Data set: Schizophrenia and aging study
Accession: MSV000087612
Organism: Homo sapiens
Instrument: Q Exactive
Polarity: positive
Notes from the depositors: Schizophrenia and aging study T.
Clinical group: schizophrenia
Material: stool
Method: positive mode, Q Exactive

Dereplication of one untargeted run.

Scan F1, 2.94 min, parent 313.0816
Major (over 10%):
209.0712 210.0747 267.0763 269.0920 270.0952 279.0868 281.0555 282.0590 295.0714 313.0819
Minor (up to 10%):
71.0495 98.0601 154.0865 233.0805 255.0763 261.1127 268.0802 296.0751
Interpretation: Ion C16H13N2O5+, likely [M+H]+ of C16H12N2O5; structure open. Estimated probability 0.96.
Annotated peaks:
71.0495 C4H7O+
209.0712 C13H9N2O+ loss of C3H4O4
255.0763 C14H11N2O3+ loss of C2H2O2
267.0763 C15H11N2O3+ loss of CH2O2
269.0920 C15H13N2O3+ loss of CO2
281.0555 C15H9N2O4+ loss of CH4O
295.0714 C16H11N2O4+ loss of H2O
313.0819 C16H13N2O5+ precursor

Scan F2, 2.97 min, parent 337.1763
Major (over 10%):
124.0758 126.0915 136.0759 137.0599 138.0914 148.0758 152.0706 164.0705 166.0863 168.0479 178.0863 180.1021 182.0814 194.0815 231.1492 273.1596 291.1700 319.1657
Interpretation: Ion C17H25N2O5+, likely [M+H]+ of C17H24N2O5; structure open. Estimated probability 0.78.
Annotated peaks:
124.0758 C7H10NO+
126.0915 C7H12NO+
136.0759 C8H10NO+
137.0599 C8H9O2+
138.0914 C8H12NO+ loss of C9H13NO4
148.0758 C9H10NO+ loss of C8H15NO4
152.0706 C8H10NO2+ loss of C9H15NO3
164.0705 C9H10NO2+ loss of C8H15NO3
166.0863 C9H12NO2+ loss of C8H13NO3
178.0863 C10H12NO2+ loss of C7H13NO3
180.1021 C10H14NO2+ loss of C7H11NO3
182.0814 C9H12NO3+ loss of C8H13NO2
194.0815 C10H12NO3+ loss of C7H13NO2
231.1492 C14H19N2O+ loss of C3H6O4
273.1596 C16H21N2O2+ loss of CH2O2 + H2O
291.1700 C16H23N2O3+ loss of CH2O2
319.1657 C17H23N2O4+ loss of H2O

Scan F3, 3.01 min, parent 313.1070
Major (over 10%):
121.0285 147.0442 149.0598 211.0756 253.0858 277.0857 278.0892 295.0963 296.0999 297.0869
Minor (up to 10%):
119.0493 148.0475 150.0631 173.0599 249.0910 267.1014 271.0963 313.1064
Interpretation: Ion formula C18H17O5+; adduct and structure open. Estimated probability 1.00.
Annotated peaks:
119.0493 C8H7O+ loss of C10H10O4
121.0285 C7H5O2+ loss of C11H12O3
147.0442 C9H7O2+ loss of C9H10O3
149.0598 C9H9O2+ loss of C9H8O3
173.0599 C11H9O2+ loss of C7H8O3
211.0756 C14H11O2+ loss of C4H6O3
249.0910 C17H13O2+ loss of CH2O2 + H2O
253.0858 C16H13O3+ loss of C2H4O2
267.1014 C17H15O3+ loss of CH2O2
271.0963 C16H15O4+ loss of C2H2O
277.0857 C18H13O3+ loss of 2 H2O
295.0963 C18H15O4+ loss of H2O
313.1064 C18H17O5+ precursor
